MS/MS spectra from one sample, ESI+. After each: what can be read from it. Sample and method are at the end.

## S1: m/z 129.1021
mz:129.1020 int:100.0 [C6H13N2O+ (precursor)]
mz:112.0992 int:43.4
mz:112.1127 int:10.3
mz:84.0807 int:10.0 [C5H10N+]
What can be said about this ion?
Ion formula C6H13N2O+; adduct and structure open. Confidence 1.00. Eluted at 9.0 min. CE 50.
Chance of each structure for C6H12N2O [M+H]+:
  0.22 1-oxido-4-aza-1-azoniabicyclo[2.2.2]octane, [O-][N+]12CCN(CC1)CC2
  0.04 6-hydroxy-1,6-diazabicyclo[3.2.1]octane, ON1CN2CCCC1C2
  0.74 none of these

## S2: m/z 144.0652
mz:72.0806 int:100.0 [C4H10N+]
mz:144.0655 int:98.0 [C6H10NO3+ (precursor)]
mz:98.0602 int:43.9 [C5H8NO+]
mz:126.0550 int:26.0 [C6H8NO2+]
mz:84.0444 int:24.9 [C4H6NO+]
mz:113.0691 int:17.6
What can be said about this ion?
Likely formula C6H9NO3 ([M+H]+, ion C6H10NO3+). Confidence 0.91. Eluted at 9.0 min. CE 50.
Chance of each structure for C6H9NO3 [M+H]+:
  0.15 5,6-dimethylmorpholine-2,3-dione, CC1NC(=O)C(=O)OC1C
  0.04 4-propan-2-yl-1,3-oxazolidine-2,5-dione, CC(C)C1NC(=O)OC1=O
  0.81 none of these

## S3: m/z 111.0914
mz:111.0916 int:100.0 [C6H11N2+ (precursor)]
mz:70.0650 int:18.5 [C4H8N+]
mz:42.0337 int:1.0 [C2H4N+]
mz:43.0541 int:0.6
What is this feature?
Ion formula C6H11N2+; adduct and structure open. Confidence 0.99. Eluted at 9.0 min. CE 50.

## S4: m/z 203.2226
mz:112.1120 int:100.0
mz:129.1386 int:48.1 [C7H17N2+ from *CCCCNCCCN]
mz:84.0806 int:43.5 [C5H10N+]
mz:58.0652 int:14.7 [C3H8N+]
mz:72.0810 int:9.2 [C4H10N+]
mz:144.9099 int:5.7
mz:134.1621 int:5.3
Which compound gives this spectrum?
C10H26N4, seen as [M+H]+. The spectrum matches Spermine, NCCCNCCCCNCCCN (MSI level 2). (Organonitrogen compounds). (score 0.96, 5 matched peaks). Eluted at 9.0 min. CE 50.

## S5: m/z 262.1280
mz:85.0283 int:100.0 [C4H5O2+]
mz:60.0808 int:18.0 [C3H10N+]
mz:138.8450 int:14.8
mz:61.9732 int:13.0
mz:51.9005 int:12.5
mz:169.0378 int:12.4
What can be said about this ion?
CAR 4:1;O2, C11H19NO6, [M+H]+; acylcarnitine by its class-specific fragments. Eluted at 9.0 min. CE 50.

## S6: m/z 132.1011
mz:90.0548 int:100.0 [C3H8NO2+]
mz:44.0494 int:83.9 [C2H6N+]
mz:43.0290 int:12.1
mz:87.0552 int:4.9
mz:114.0662 int:2.7
Which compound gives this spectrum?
Likely formula C6H13NO2 ([M+H]+, ion C6H14NO2+). Class: Carboxylic acids and derivatives. Confidence 0.95. Eluted at 9.0 min. CE 50.
Chance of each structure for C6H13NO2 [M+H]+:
  0.17 2-(propan-2-ylamino)propanoic acid, CC(C)NC(C)C(=O)O
  0.04 Leucine, CC(C)CC(N)C(=O)O
  0.79 none of these

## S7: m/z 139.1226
mz:139.1229 int:100.0 [C8H15N2+ (precursor)]
mz:98.0962 int:13.2 [C6H12N+]
mz:111.0917 int:11.5 [C6H11N2+]
mz:92.1103 int:10.5
mz:70.0649 int:7.8 [C4H8N+]
mz:110.0831 int:4.4
mz:42.0338 int:4.4 [C2H4N+]
mz:97.0762 int:4.1 [C5H9N2+]
mz:96.0565 int:2.8
Which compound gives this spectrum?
Ion formula C8H15N2+; adduct and structure open. Confidence 1.00. Eluted at 9.0 min. CE 50.

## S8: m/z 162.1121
mz:162.1120 int:100.0 [C7H16NO3+ (precursor)]
mz:103.0392 int:34.6 [C4H7O3+]
mz:60.0809 int:31.3 [C3H10N+]
mz:57.0335 int:15.1 [C3H5O+]
mz:103.0564 int:13.5
mz:53.8929 int:11.1
Best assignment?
Ion formula C7H16NO3+; adduct and structure open. Confidence 1.00. Eluted at 9.0 min. CE 50.

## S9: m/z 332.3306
mz:91.0541 int:100.0 [C7H7+]
mz:332.3308 int:58.0 [C23H42N+ (precursor)]
mz:58.0650 int:42.4 [C3H8N+]
mz:240.2687 int:24.2 [C16H34N+]
What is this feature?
Ion formula C23H42N+; adduct and structure open. Class: Benzene and substituted derivatives. Confidence 1.00. Eluted at 9.0 min. CE 50.

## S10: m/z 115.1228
mz:72.0807 int:100.0 [C4H10N+]
mz:55.0542 int:25.2 [C4H7+]
mz:44.0494 int:17.7 [C2H6N+]
mz:70.0654 int:8.3 [C4H8N+]
mz:115.1229 int:6.7 [C6H15N2+ (precursor)]
mz:98.0967 int:4.8 [C6H12N+]
mz:87.0559 int:3.3
mz:79.9619 int:3.0
What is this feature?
Likely formula C6H14N2 ([M+H]+, ion C6H15N2+). Confidence 0.74. Eluted at 9.0 min. CE 50.
Chance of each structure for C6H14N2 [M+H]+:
  0.05 2,4,5-trimethylimidazolidine, CC1NC(C)C(C)N1
  0.04 2-methyl-1,3-diazepane, CC1NCCCCN1
  0.04 N'-ethenylbutane-1,4-diamine, C=CNCCCCN
  0.03 2-(aziridin-1-yl)-2-methylpropan-1-amine, CC(C)(CN)N1CC1
  0.84 none of these

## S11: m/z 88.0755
mz:88.0755 int:100.0 [C4H10NO+ (precursor)]
mz:70.0652 int:59.4 [C4H8N+]
mz:43.0179 int:29.9 [C2H3O+]
mz:71.0490 int:10.6 [C4H7O+]
mz:43.0542 int:10.0 [C3H7+]
Annotation?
Likely formula C4H9NO ([M+H]+, ion C4H10NO+). Confidence 0.93. Eluted at 9.0 min. CE 50.
Chance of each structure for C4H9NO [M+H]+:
  0.19 3-aminobutan-2-one, CC(=O)C(C)N
  0.81 none of these

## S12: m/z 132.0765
mz:90.0548 int:100.0 [C3H8NO2+]
mz:132.0767 int:90.4 [C4H10N3O2+ (precursor)]
mz:44.0494 int:75.1 [C2H6N+]
mz:43.0290 int:9.7
mz:87.0552 int:5.3 [C3H7N2O+]
mz:114.0660 int:2.1 [C4H8N3O+]
What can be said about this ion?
Neutral formula C4H9N3O2 ([M+H]+); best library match Creatine, SMILES C(=O)(O)CN(C)C(=N)N. Belongs to Organic acids and derivatives / Carboxylic acids and derivatives. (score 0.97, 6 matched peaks). Eluted at 9.0 min. CE 50.

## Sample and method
Organism: Homo sapiens (uninfected)
Acquired on: Thermo Orbitrap Exploris 240
Time: 12 h
Dose: 41 µM
Health: uninfected
Material: red blood cells
Sample: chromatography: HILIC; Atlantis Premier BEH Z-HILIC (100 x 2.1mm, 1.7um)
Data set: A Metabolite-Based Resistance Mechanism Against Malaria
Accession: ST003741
